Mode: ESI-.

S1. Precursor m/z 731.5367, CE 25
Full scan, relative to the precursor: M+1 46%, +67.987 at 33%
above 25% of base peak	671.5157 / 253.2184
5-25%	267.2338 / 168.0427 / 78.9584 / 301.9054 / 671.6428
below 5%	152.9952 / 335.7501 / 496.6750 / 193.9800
Level 3: SM 33:2;O2 | C38H75N2O6P | [M+HCOO]-. It comes off at 436 s.
Peak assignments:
  m/z 78.9584 O3P-
  m/z 168.0427 C4H11NO4P-
  m/z 253.2184 C16H29O2-
  m/z 267.2338 C17H31O2-
  m/z 671.5157 C37H72N2O6P-

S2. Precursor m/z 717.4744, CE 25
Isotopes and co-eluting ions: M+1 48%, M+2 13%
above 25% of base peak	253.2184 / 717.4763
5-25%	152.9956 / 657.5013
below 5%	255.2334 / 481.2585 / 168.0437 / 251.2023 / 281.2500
Level 3: PG 16:1_16:1 | C38H71O10P | [M-H]-. It comes off at 437 s.
Peak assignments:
  m/z 152.9956 C3H6O5P-
  m/z 253.2184 C16H29O2-
  m/z 255.2334 C16H31O2-
  m/z 717.4763 C38H70O10P- (precursor)

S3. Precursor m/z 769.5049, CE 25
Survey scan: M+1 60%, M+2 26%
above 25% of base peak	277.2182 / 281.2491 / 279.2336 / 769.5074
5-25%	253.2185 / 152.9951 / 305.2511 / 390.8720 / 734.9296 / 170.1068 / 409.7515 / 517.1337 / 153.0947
Lipid: PG 36:4 (C42H75O10P, [M-H]-). It comes off at 439 s.
Peak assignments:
  m/z 253.2185 C16H29O2-
  m/z 277.2182 C18H29O2-
  m/z 279.2336 C18H31O2-
  m/z 281.2491 C18H33O2-
  m/z 769.5074 C42H74O10P- (precursor)

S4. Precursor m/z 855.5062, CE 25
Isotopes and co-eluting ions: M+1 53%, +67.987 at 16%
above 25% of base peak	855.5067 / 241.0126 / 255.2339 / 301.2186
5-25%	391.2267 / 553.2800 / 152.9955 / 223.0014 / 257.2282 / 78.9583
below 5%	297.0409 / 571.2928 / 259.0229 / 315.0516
Lipid: PI 16:0_20:5 (C45H77O13P, [M-H]-). It comes off at 440 s.
Peak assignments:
  m/z 152.9955 C3H6O5P-
  m/z 223.0014 C6H8O7P-
  m/z 241.0126 C6H10O8P-
  m/z 255.2339 C16H31O2-
  m/z 257.2282 C19H29-
  m/z 259.0229 C6H12O9P-
  m/z 297.0409 C16H9O6-
  m/z 301.2186 C20H29O2-
  m/z 315.0516 C16H11O7-
  m/z 391.2267 C19H36O6P-
  m/z 553.2800 C25H46O11P-
  m/z 855.5067 C45H76O13P- (precursor)

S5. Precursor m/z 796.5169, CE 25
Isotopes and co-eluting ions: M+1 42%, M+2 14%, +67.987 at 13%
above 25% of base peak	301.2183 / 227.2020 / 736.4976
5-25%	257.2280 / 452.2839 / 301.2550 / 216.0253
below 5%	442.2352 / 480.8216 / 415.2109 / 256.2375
Fragments are those of a phosphatidylcholine. Mass fits PC 14:0_20:5, C42H74NO8P, as [M+HCOO]-. It comes off at 441 s.
Peak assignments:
  m/z 227.2020 C14H27O2-
  m/z 257.2280 C19H29-
  m/z 301.2183 C20H29O2-
  m/z 301.2550 C21H33O-

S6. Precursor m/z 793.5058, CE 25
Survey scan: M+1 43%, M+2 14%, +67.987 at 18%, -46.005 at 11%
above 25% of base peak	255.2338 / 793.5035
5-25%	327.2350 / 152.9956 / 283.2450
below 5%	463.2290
Lipid: PG 16:0_22:6 (C44H75O10P, [M-H]-). It comes off at 447 s.
Peak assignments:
  m/z 152.9956 C3H6O5P-
  m/z 255.2338 C16H31O2-
  m/z 283.2450 C21H31-
  m/z 327.2350 C22H31O2-
  m/z 793.5035 C44H74O10P- (precursor)

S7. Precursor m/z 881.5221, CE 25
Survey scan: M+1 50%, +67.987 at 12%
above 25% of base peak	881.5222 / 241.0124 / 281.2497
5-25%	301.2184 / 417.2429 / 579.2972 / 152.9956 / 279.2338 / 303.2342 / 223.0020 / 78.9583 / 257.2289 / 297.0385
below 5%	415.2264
phosphatidylinositol; PI 38:6; C47H79O13P; [M-H]-. It comes off at 450 s.
Peak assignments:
  m/z 152.9956 C3H6O5P-
  m/z 223.0020 C6H8O7P-
  m/z 241.0124 C6H10O8P-
  m/z 257.2289 C19H29-
  m/z 279.2338 C18H31O2-
  m/z 281.2497 C18H33O2-
  m/z 297.0385 C9H14O9P-
  m/z 301.2184 C20H29O2-
  m/z 303.2342 C20H31O2-
  m/z 415.2264 C21H36O6P-
  m/z 417.2429 C21H38O6P-
  m/z 579.2972 C27H48O11P-
  m/z 881.5222 C47H78O13P- (precursor)

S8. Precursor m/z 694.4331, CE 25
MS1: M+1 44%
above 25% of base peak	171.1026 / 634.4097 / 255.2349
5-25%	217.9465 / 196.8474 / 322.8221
[M+HCOO]- of PC 25:1;O, C33H64NO9P. Estimated probability 0.97. It comes off at 452 s.
Peak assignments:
  m/z 171.1026 C9H15O3-
  m/z 634.4097 C32H61NO9P-

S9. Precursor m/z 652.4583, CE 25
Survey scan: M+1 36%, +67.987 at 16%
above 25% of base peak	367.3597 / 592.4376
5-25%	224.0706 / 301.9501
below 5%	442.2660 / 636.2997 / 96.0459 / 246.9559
Level 3: LPC 24:0 | C32H66NO7P | [M+HCOO]-. It comes off at 452 s.
Peak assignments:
  m/z 224.0706 C7H15NO5P-
  m/z 367.3597 C24H47O2-
  m/z 592.4376 C31H63NO7P-

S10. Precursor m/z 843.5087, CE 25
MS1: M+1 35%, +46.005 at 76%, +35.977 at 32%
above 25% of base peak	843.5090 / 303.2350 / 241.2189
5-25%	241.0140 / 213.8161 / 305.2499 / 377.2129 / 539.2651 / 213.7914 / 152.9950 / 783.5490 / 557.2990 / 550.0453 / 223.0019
PI 15:0_20:4, C44H77O13P, [M-H]-; phosphatidylinositol by its class-specific fragments. It comes off at 453 s.
Peak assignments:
  m/z 223.0019 C6H8O7P-
  m/z 241.2189 C15H29O2-
  m/z 305.2499 C20H33O2-
  m/z 377.2129 C25H29O3-
  m/z 539.2651 C24H44O11P-
  m/z 843.5090 C44H76O13P- (precursor)

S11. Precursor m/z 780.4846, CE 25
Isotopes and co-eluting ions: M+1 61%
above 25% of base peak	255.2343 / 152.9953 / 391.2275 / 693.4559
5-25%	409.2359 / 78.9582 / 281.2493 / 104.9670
[M-H]- of PS 36:5, C42H72NO10P. Estimated probability 1.00. It comes off at 454 s.
Peak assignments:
  m/z 255.2343 C16H31O2-
  m/z 281.2493 C18H33O2-
  m/z 391.2275 C19H36O6P-

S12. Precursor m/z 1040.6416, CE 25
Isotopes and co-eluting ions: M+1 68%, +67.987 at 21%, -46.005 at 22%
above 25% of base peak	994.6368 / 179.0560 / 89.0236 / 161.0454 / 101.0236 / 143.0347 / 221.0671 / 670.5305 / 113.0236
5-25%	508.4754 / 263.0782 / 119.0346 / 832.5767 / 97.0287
Ion formula C51H94NO20-; adduct and structure open. Estimated probability 0.97. It comes off at 454 s.
Peak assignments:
  m/z 119.0346 C4H7O4-
  m/z 143.0347 C6H7O4-
  m/z 161.0454 C6H9O5-
  m/z 179.0560 C6H11O6-
  m/z 221.0671 C8H13O7-
  m/z 263.0782 C10H15O8-
  m/z 508.4754 C32H62NO3-
  m/z 670.5305 C38H72NO8-
  m/z 994.6368 C50H92NO18-

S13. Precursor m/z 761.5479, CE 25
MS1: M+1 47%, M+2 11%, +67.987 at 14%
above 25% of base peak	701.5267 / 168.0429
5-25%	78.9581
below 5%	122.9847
Likely formula C39H77N2O7P ([M+HCOO]-, ion C40H78N2O9P-). Likely class: Sphingolipids. Estimated probability 0.97. It comes off at 455 s.
Peak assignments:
  m/z 168.0429 C4H11NO4P-
  m/z 701.5267 C38H74N2O7P-

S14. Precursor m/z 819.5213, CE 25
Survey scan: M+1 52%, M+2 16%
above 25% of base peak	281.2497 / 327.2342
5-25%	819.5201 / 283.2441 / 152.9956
[M-H]- of PG 18:1_22:6, C46H77O10P (rule-based lipid annotation). It comes off at 457 s.
Peak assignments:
  m/z 152.9956 C3H6O5P-
  m/z 281.2497 C18H33O2-
  m/z 283.2441 C21H31-
  m/z 327.2342 C22H31O2-
  m/z 819.5201 C46H76O10P- (precursor)

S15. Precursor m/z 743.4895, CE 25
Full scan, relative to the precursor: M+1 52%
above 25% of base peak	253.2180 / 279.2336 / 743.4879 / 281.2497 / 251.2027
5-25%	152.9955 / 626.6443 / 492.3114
Lipid: PG 16:1_18:2 (C40H73O10P, [M-H]-). It comes off at 458 s.
Peak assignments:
  m/z 152.9955 C3H6O5P-
  m/z 251.2027 C16H27O2-
  m/z 253.2180 C16H29O2-
  m/z 279.2336 C18H31O2-
  m/z 281.2497 C18H33O2-
  m/z 743.4879 C40H72O10P- (precursor)

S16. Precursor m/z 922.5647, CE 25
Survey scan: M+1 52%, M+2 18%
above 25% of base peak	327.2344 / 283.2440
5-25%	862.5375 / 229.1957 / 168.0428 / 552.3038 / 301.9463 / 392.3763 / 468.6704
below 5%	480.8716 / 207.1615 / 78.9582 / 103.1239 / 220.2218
Lipid: PC 22:6_22:6 (C52H80NO8P, [M+HCOO]-). It comes off at 460 s.
Peak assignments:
  m/z 168.0428 C4H11NO4P-
  m/z 207.1615 C10H23O4-
  m/z 283.2440 C21H31-
  m/z 327.2344 C22H31O2-

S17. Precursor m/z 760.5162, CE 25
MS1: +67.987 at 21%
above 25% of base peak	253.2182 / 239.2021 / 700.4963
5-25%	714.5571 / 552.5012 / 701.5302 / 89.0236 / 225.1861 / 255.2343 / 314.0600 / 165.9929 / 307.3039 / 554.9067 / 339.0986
Fragments are those of a phosphatidylcholine. Mass fits PC 15:1_16:1, C39H74NO8P, as [M+HCOO]-. It comes off at 460 s.
Peak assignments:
  m/z 225.1861 C14H25O2-
  m/z 239.2021 C15H27O2-
  m/z 253.2182 C16H29O2-
  m/z 255.2343 C16H31O2-
  m/z 314.0600 C16H13NO4P-
  m/z 552.5012 C34H66NO4-
  m/z 700.4963 C38H71NO8P-

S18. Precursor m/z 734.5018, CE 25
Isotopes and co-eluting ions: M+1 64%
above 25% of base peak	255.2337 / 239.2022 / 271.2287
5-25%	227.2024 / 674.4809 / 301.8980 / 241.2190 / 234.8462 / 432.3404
Level 3: PC 14:0_15:1 | C37H72NO8P | [M+HCOO]-. It comes off at 461 s.
Peak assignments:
  m/z 227.2024 C14H27O2-
  m/z 239.2022 C15H27O2-
  m/z 241.2190 C15H29O2-
  m/z 255.2337 C16H31O2-
  m/z 271.2287 C16H31O3-
  m/z 674.4809 C36H69NO8P-

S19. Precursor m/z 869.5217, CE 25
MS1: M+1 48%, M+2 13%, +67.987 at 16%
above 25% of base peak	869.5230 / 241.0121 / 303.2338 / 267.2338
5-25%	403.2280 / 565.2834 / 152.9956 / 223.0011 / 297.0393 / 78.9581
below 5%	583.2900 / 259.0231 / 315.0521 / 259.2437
Lipid: PI 17:1_20:4 (C46H79O13P, [M-H]-). Chain lengths come from the fragments; sn-positions and double-bond positions are open. It comes off at 465 s.
Peak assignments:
  m/z 152.9956 C3H6O5P-
  m/z 223.0011 C6H8O7P-
  m/z 241.0121 C6H10O8P-
  m/z 259.0231 C6H12O9P-
  m/z 259.2437 C19H31-
  m/z 267.2338 C17H31O2-
  m/z 297.0393 C9H14O9P-
  m/z 303.2338 C20H31O2-
  m/z 315.0521 C16H11O7-
  m/z 583.2900 C26H48O12P-
  m/z 869.5230 C46H78O13P- (precursor)

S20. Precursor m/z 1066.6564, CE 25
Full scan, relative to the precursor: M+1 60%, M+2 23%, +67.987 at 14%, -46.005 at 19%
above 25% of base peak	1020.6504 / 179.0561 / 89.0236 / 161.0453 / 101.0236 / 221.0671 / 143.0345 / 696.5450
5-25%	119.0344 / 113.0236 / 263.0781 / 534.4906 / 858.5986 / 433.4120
Ion formula C53H96NO20-; adduct and structure open. Likely class: Sphingolipids. Estimated probability 0.97. It comes off at 467 s.
Peak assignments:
  m/z 119.0344 C4H7O4-
  m/z 143.0345 C6H7O4-
  m/z 161.0453 C6H9O5-
  m/z 179.0561 C6H11O6-
  m/z 221.0671 C8H13O7-
  m/z 263.0781 C10H15O8-
  m/z 696.5450 C40H74NO8-
  m/z 858.5986 C46H84NO13-
  m/z 1020.6504 C52H94NO18-

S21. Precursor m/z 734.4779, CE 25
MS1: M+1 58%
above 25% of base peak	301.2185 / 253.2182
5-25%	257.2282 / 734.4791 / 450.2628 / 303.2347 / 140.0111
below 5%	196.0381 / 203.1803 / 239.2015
[M-H]- of PE 16:1_20:5, C41H70NO8P (rule-based lipid annotation). It comes off at 467 s.
Peak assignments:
  m/z 196.0381 C5H11NO5P-
  m/z 253.2182 C16H29O2-
  m/z 257.2282 C19H29-
  m/z 301.2185 C20H29O2-
  m/z 303.2347 C20H31O2-
  m/z 450.2628 C21H41NO7P-
  m/z 734.4791 C41H69NO8P- (precursor)

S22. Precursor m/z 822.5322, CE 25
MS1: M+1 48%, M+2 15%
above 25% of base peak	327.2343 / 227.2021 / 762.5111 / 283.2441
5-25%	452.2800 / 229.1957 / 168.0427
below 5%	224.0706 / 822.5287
Head-group and chain ions give phosphatidylcholine: PC 14:0_22:6, C44H76NO8P, [M+HCOO]-. It comes off at 469 s.
Peak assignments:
  m/z 168.0427 C4H11NO4P-
  m/z 224.0706 C7H15NO5P-
  m/z 227.2021 C14H27O2-
  m/z 283.2441 C21H31-
  m/z 327.2343 C22H31O2-
  m/z 452.2800 C21H43NO7P-
  m/z 762.5111 C43H73NO8P-
  m/z 822.5287 C45H77NO10P- (precursor)

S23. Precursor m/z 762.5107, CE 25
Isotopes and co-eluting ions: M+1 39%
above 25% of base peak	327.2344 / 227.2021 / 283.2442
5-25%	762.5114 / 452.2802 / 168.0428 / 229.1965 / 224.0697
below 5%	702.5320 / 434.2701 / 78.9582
Likely formula C43H74NO8P ([M-H]-, ion C43H73NO8P-). Likely class: Glycerophospholipids. Estimated probability 1.00. It comes off at 472 s.
Ranked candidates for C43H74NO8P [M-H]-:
  17% CCC=CCC=CCC=CCC=CCC=CCC=CCCC(=O)OC(COC(=O)CCCCCCCCCCCCC)COP(=O)(O)OCCN(C)C
  15% CCC=CCC=CCC=CCC=CCC=CCC=CCCC(=O)OCC(COP(=O)(O)OCCN(C)C)OC(=O)CCCCCCCCCCCCC
  68% other
Peak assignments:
  m/z 168.0428 C4H11NO4P-
  m/z 224.0697 C7H15NO5P-
  m/z 227.2021 C14H27O2-
  m/z 229.1965 C17H25-
  m/z 283.2442 C21H31-
  m/z 327.2344 C22H31O2-
  m/z 452.2802 C21H43NO7P-
  m/z 762.5114 C43H73NO8P- (precursor)

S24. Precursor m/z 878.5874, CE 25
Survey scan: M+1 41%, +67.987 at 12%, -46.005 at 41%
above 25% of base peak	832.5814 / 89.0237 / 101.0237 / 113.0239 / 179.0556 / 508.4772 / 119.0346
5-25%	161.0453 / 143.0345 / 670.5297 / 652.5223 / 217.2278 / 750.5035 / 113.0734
Ion formula C45H84NO15-; adduct and structure open. Likely class: Sphingolipids. Estimated probability 0.97. It comes off at 472 s.
Peak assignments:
  m/z 113.0239 C5H5O3-
  m/z 119.0346 C4H7O4-
  m/z 143.0345 C6H7O4-
  m/z 161.0453 C6H9O5-
  m/z 670.5297 C38H72NO8-
  m/z 750.5035 C38H72NO13-
  m/z 832.5814 C44H82NO13-

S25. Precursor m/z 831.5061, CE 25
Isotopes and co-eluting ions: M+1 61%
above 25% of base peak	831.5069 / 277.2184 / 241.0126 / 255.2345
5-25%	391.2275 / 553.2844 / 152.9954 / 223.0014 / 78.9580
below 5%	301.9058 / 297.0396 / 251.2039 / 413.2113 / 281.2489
Fragments are those of a phosphatidylinositol. Mass fits PI 16:0_18:3, C43H77O13P, as [M-H]-. It comes off at 472 s.
Peak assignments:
  m/z 152.9954 C3H6O5P-
  m/z 223.0014 C6H8O7P-
  m/z 241.0126 C6H10O8P-
  m/z 255.2345 C16H31O2-
  m/z 277.2184 C18H29O2-
  m/z 281.2489 C18H33O2-
  m/z 297.0396 C9H14O9P-
  m/z 391.2275 C19H36O6P-
  m/z 413.2113 C21H34O6P-
  m/z 831.5069 C43H76O13P- (precursor)

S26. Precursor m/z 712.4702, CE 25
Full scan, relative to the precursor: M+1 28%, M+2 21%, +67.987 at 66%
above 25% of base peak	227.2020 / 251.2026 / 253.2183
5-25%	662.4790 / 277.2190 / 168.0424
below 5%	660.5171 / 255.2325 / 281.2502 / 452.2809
[M+Cl]- of PC 28:0, C36H72NO8P. Estimated probability 0.97. It comes off at 473 s.
Peak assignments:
  m/z 227.2020 C14H27O2-
  m/z 251.2026 C16H27O2-
  m/z 253.2183 C16H29O2-
  m/z 277.2190 C18H29O2-
  m/z 281.2502 C18H33O2-

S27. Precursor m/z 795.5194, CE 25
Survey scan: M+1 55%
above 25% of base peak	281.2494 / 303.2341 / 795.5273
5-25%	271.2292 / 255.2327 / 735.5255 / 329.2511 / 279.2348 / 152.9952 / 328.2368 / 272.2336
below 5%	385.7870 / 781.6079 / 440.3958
Lipid: PG 18:1_20:4 (C44H77O10P, [M-H]-). It comes off at 474 s.
Peak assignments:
  m/z 271.2292 C16H31O3-
  m/z 279.2348 C18H31O2-
  m/z 281.2494 C18H33O2-
  m/z 303.2341 C20H31O2-
  m/z 795.5273 C44H76O10P- (precursor)

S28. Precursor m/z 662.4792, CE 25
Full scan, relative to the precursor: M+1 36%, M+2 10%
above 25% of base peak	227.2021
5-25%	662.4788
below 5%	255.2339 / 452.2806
Ion formula C35H69NO8P-; adduct and structure open. Likely class: Glycerophospholipids. Estimated probability 1.00. It comes off at 474 s.
Peak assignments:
  m/z 227.2021 C14H27O2-
  m/z 662.4788 C35H69NO8P- (precursor)

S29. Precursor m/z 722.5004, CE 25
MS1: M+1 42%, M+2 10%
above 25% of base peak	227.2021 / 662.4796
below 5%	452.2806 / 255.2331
Level 3: PC 14:0_14:0 | C36H72NO8P | [M+HCOO]-. It comes off at 475 s.
Peak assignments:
  m/z 227.2021 C14H27O2-
  m/z 255.2331 C16H31O2-
  m/z 452.2806 C21H43NO7P-
  m/z 662.4796 C35H69NO8P-

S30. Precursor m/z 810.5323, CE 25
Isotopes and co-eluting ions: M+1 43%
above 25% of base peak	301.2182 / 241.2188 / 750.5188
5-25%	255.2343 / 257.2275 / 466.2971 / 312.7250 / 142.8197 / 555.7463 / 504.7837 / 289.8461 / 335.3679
Likely formula C43H76NO8P ([M+HCOO]-, ion C44H77NO10P-). Estimated probability 0.96. It comes off at 476 s.
Peak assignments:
  m/z 241.2188 C15H29O2-
  m/z 255.2343 C16H31O2-
  m/z 257.2275 C19H29-
  m/z 301.2182 C20H29O2-

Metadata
Sample origin: Homo sapiens
Acquired on: ABI Sciex 6600 TripleTOF
Sample metadata: strain: PLC/PRF/5 (PLC) hepatocellular carcinoma cell line; material: Cultured cells; genotype: wild type; chromatography: HILIC; ACQUITY UPLC BEH Amide (100 x 2.1mm,1.7um)
Title: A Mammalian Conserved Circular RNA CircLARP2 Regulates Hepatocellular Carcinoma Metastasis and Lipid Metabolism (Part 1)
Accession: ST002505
